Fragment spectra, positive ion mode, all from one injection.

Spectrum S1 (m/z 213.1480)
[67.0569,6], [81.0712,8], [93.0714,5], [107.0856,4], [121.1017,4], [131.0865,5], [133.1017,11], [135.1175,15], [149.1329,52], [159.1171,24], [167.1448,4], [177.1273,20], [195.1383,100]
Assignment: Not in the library, but it fragments like Loliolide (CC1(C)CC(O)CC2(C)OC(=O)C=C12) offset by +16.0313 = +CH4. So [M+H]+ of C12H20O3. The link is tentative. Observed at 986 s.
Peak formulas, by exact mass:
- 81.0712 = C6H9+
- 93.0714 = C7H9+
- 107.0856 = C8H11+
- 121.1017 = C9H13+
- 131.0865 = C10H11+
- 133.1017 = C10H13+
- 135.1175 = C10H15+
- 149.1329 = C11H17+
- 159.1171 = C12H15+
- 167.1448 = C11H19O+
- 177.1273 = C12H17O+
- 195.1383 = C12H19O2+

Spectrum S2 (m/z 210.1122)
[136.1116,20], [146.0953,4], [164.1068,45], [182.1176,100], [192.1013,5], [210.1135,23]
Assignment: Ion C11H16NO3+, likely [M+H]+ of C11H15NO3; structure open. Estimated probability 0.75. Observed at 994 s.
Peak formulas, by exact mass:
- 136.1116 = C9H14N+
- 146.0953 = C10H12N+
- 164.1068 = C10H14NO+
- 182.1176 = C10H16NO2+
- 192.1013 = C11H14NO2+
- 210.1135 = precursor

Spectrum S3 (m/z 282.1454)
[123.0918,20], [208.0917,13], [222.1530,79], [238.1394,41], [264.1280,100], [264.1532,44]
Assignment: No confident match or formula. Observed at 974 s.

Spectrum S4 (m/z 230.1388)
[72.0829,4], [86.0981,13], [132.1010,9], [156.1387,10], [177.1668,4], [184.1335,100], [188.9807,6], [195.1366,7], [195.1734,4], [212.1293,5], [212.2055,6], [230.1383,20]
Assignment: Ion C11H20NO4+, likely [M+H]+ of C11H19NO4; structure open. Class: Carboxylic acids and derivatives. Estimated probability 0.98. Observed at 985 s.
Peak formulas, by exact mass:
- 86.0981 = C5H12N+
- 132.1010 = C6H14NO2+
- 156.1387 = C9H18NO+
- 184.1335 = C10H18NO2+
- 212.1293 = C11H18NO3+
- 230.1383 = precursor

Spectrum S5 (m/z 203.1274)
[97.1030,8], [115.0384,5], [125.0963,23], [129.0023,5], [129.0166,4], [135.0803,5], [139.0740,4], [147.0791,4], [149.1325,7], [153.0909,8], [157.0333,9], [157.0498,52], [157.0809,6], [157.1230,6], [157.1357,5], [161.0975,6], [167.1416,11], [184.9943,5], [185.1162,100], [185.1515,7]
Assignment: Ion C10H19O4+, likely [M+H]+ of C10H18O4; structure open. Estimated probability 0.96. Observed at 960 s.
Peak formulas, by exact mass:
- 97.1030 = C7H13+
- 115.0384 = C5H7O3+
- 125.0963 = C8H13O+
- 135.0803 = C9H11O+
- 153.0909 = C9H13O2+
- 157.1230 = C9H17O2+
- 185.1162 = C10H17O3+
Possible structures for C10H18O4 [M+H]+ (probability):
- COC(=O)CCCCCCCC(=O)O, p=0.34
- Sebacic acid, O=C(O)CCCCCCCCC(=O)O, p=0.06
- something else, p=0.60

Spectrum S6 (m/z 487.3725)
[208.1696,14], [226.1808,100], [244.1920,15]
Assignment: Composition C26H51N2O6+; not identified further. Estimated probability 0.97. Observed at 975 s.
Peak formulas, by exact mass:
- 208.1696 = C13H22NO+
- 226.1808 = C13H24NO2+
- 244.1920 = C13H26NO3+

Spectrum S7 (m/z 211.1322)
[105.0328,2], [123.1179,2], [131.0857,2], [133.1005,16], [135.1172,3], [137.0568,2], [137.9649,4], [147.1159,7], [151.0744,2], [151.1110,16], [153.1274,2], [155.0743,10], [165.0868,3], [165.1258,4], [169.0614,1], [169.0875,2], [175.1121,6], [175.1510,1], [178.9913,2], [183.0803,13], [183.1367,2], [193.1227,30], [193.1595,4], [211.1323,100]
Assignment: Composition C12H19O3+; not identified further. Estimated probability 1.00. Observed at 968 s.
Peak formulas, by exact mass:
- 105.0328 = C7H5O+
- 123.1179 = C9H15+
- 131.0857 = C10H11+
- 133.1005 = C10H13+
- 135.1172 = C10H15+
- 147.1159 = C11H15+
- 151.0744 = C9H11O2+
- 151.1110 = C10H15O+
- 153.1274 = C10H17O+
- 169.0875 = C9H13O3+
- 175.1121 = C12H15O+
- 183.1367 = C11H19O2+
- 193.1227 = C12H17O2+
- 211.1323 = precursor

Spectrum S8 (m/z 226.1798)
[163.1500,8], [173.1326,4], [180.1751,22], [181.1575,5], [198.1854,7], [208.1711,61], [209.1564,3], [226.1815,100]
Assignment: Composition C13H24NO2+; not identified further. Estimated probability 1.00. Observed at 972 s.
Peak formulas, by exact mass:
- 163.1500 = C12H19+
- 173.1326 = C13H17+
- 180.1751 = C12H22N+
- 181.1575 = C12H21O+
- 198.1854 = C12H24NO+
- 208.1711 = C13H22NO+
- 226.1815 = precursor

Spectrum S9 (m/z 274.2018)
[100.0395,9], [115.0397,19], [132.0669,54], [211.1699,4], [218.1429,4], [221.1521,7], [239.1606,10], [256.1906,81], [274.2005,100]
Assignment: Tentative composition C14H28NO4+. Estimated probability 0.59. Observed at 968 s.
Peak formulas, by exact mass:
- 100.0395 = C4H6NO2+
- 115.0397 = C5H7O3+
- 132.0669 = C5H10NO3+
- 211.1699 = C13H23O2+
- 221.1521 = C14H21O2+
- 256.1906 = C14H26NO3+
- 274.2005 = precursor

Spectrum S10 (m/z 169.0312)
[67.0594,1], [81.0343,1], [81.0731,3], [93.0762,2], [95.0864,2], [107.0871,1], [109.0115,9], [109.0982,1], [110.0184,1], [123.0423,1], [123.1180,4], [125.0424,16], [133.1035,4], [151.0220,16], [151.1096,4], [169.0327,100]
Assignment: Ion C8H9O2S+, likely [M+H]+ of C8H8O2S; structure open. Estimated probability 0.96. Observed at 959 s.
Peak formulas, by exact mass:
- 81.0343 = C5H5O+
- 109.0115 = C6H5S+
- 125.0424 = C7H9S+
- 151.0220 = C8H7OS+
- 169.0327 = precursor
Possible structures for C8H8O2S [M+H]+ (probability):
- 4-methylsulfanylbenzoic acid, CSc1ccc(C(=O)O)cc1, p=0.10
- 5,6-dihydro-4H-cyclopenta[b]thiophene-2-carboxylic acid, O=C(O)c1cc2c(s1)CCC2, p=0.05
- something else, p=0.85

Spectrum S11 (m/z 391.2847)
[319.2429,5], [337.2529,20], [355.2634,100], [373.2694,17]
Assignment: Putatively cholic acid (C24H40O5, [M+H-H2O]+): CC(CCC(=O)O)C1CCC2C3C(O)CC4CC(O)CCC4(C)C3CC(O)C12C. Observed at 967 s.
Peak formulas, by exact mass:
- 319.2429 = C24H31+
- 337.2529 = C24H33O+
- 355.2634 = C24H35O2+

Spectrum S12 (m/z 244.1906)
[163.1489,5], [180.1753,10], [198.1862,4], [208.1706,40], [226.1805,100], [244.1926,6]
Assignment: Composition C13H26NO3+; not identified further. Estimated probability 1.00. Observed at 972 s.
Peak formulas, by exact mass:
- 163.1489 = C12H19+
- 180.1753 = C12H22N+
- 198.1862 = C12H24NO+
- 208.1706 = C13H22NO+
- 226.1805 = C13H24NO2+
- 244.1926 = precursor

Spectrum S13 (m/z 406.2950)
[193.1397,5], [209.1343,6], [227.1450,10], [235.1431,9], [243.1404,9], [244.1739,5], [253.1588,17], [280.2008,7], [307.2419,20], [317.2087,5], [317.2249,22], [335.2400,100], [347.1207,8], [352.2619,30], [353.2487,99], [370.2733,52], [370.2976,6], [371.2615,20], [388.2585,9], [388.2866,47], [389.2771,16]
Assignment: Composition C24H40NO4+; not identified further. Class: Steroids and steroid derivatives. Estimated probability 1.00. Observed at 962 s.
Peak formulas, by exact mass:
- 209.1343 = C16H17+
- 307.2419 = C23H31+
- 317.2087 = C20H29O3+
- 317.2249 = C24H29+
- 335.2400 = C24H31O+
- 353.2487 = C24H33O2+
- 370.2733 = C24H36NO2+
- 371.2615 = C24H35O3+
- 388.2866 = C24H38NO3+

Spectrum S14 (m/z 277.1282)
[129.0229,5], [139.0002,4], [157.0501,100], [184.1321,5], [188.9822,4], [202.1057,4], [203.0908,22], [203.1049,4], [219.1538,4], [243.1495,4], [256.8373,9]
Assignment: Composition C12H21O7+; not identified further. Another ion of the same compound would help confirm this. Estimated probability 0.97. Observed at 960 s.
Peak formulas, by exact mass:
- 157.0501 = C7H9O4+
- 203.0908 = C9H15O5+

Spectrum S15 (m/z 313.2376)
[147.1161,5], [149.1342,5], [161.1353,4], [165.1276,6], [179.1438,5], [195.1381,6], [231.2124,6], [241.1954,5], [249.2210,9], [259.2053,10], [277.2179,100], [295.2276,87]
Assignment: Composition C18H33O4+; not identified further. Estimated probability 1.00. Observed at 986 s.
Peak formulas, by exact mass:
- 147.1161 = C11H15+
- 149.1342 = C11H17+
- 165.1276 = C11H17O+
- 179.1438 = C12H19O+
- 195.1381 = C12H19O2+
- 231.2124 = C17H27+
- 241.1954 = C18H25+
- 249.2210 = C17H29O+
- 259.2053 = C18H27O+
- 277.2179 = C18H29O2+
- 295.2276 = C18H31O3+

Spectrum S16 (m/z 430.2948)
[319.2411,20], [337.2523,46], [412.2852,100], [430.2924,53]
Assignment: Composition C26H40NO4+; not identified further. Class: Steroids and steroid derivatives. Estimated probability 1.00. Observed at 996 s.
Peak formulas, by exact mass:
- 319.2411 = C24H31+
- 337.2523 = C24H33O+
- 412.2852 = C26H38NO3+
- 430.2924 = precursor

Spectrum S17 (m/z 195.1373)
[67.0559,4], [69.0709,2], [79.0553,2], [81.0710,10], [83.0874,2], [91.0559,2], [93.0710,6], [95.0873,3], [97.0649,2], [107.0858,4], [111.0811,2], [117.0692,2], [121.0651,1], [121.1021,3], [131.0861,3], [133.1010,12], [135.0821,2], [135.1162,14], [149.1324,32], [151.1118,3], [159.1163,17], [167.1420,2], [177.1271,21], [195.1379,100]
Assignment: Composition C12H19O2+; not identified further. Estimated probability 1.00. Observed at 986 s.
Peak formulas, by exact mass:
- 67.0559 = C5H7+
- 69.0709 = C5H9+
- 79.0553 = C6H7+
- 81.0710 = C6H9+
- 91.0559 = C7H7+
- 93.0710 = C7H9+
- 95.0873 = C7H11+
- 97.0649 = C6H9O+
- 107.0858 = C8H11+
- 111.0811 = C7H11O+
- 117.0692 = C9H9+
- 121.0651 = C8H9O+
- 121.1021 = C9H13+
- 131.0861 = C10H11+
- 133.1010 = C10H13+
- 135.0821 = C9H11O+
- 135.1162 = C10H15+
- 149.1324 = C11H17+
- 151.1118 = C10H15O+
- 159.1163 = C12H15+
- 167.1420 = C11H19O+
- 177.1271 = C12H17O+
- 195.1379 = precursor

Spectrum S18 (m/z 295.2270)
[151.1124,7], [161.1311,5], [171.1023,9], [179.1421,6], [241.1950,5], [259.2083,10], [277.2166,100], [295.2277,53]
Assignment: Composition C18H31O3+; not identified further. Class: Fatty Acyls. Estimated probability 0.99. Observed at 986 s.
Peak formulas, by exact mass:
- 151.1124 = C10H15O+
- 171.1023 = C9H15O3+
- 179.1421 = C12H19O+
- 241.1950 = C18H25+
- 259.2083 = C18H27O+
- 277.2166 = C18H29O2+
- 295.2277 = precursor

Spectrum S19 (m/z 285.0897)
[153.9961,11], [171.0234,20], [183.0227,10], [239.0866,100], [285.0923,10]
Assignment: Ion C12H17N2O4S+, likely [M+H]+ of C12H16N2O4S; structure open. Estimated probability 0.99. Observed at 979 s.
Peak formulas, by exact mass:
- 153.9961 = C6H4NO2S+
- 171.0234 = C6H7N2O2S+
- 183.0227 = C7H7N2O2S+
- 239.0866 = C11H15N2O2S+
- 285.0923 = precursor
Possible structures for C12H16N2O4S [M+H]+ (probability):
- CCC(C)C(NC(=O)c1cc(C(N)=O)cs1)C(=O)O, p=0.19
- 3-methyl-2-[(2-nitrophenyl)sulfanylamino]pentanoic acid, CCC(C)C(NSc1ccccc1[N+](=O)[O-])C(=O)O, p=0.12
- something else, p=0.69

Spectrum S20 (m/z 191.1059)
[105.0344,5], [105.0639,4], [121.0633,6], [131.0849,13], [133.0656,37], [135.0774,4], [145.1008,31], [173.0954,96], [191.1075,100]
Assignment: Ion C12H15O2+, likely [M+H]+ of C12H14O2; structure open. Estimated probability 0.95. Observed at 995 s.
Peak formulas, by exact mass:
- 105.0344 = C7H5O+
- 131.0849 = C10H11+
- 133.0656 = C9H9O+
- 145.1008 = C11H13+
- 173.0954 = C12H13O+
- 191.1075 = precursor

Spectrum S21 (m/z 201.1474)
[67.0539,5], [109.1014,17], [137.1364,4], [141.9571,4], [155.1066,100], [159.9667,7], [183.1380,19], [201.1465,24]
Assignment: Ion C11H21O3+, likely [M+H]+ of C11H20O3; structure open. Estimated probability 0.94. Observed at 991 s.
Peak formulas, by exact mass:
- 67.0539 = C5H7+
- 109.1014 = C8H13+
- 155.1066 = C9H15O2+
- 183.1380 = C11H19O2+

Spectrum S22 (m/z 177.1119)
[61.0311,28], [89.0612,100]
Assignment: Composition C8H17O4+; not identified further. Estimated probability 1.00. Observed at 983 s.
Peak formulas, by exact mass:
- 89.0612 = C4H9O2+

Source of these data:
Acquired on: TripleTOF 5600
Study design: Aspergillus sydowii was grown at optimal (1 M) and saturated (5.13 M) NaCl to study the metabolome under hypersaline stress. Culture supernatants were compared with their matching salt media controls without the fungus.
Sample metadata: method: TripleTOF 5600+ positive, Phenyl-Hexyl nanoLC; run type: pooled QC
Study: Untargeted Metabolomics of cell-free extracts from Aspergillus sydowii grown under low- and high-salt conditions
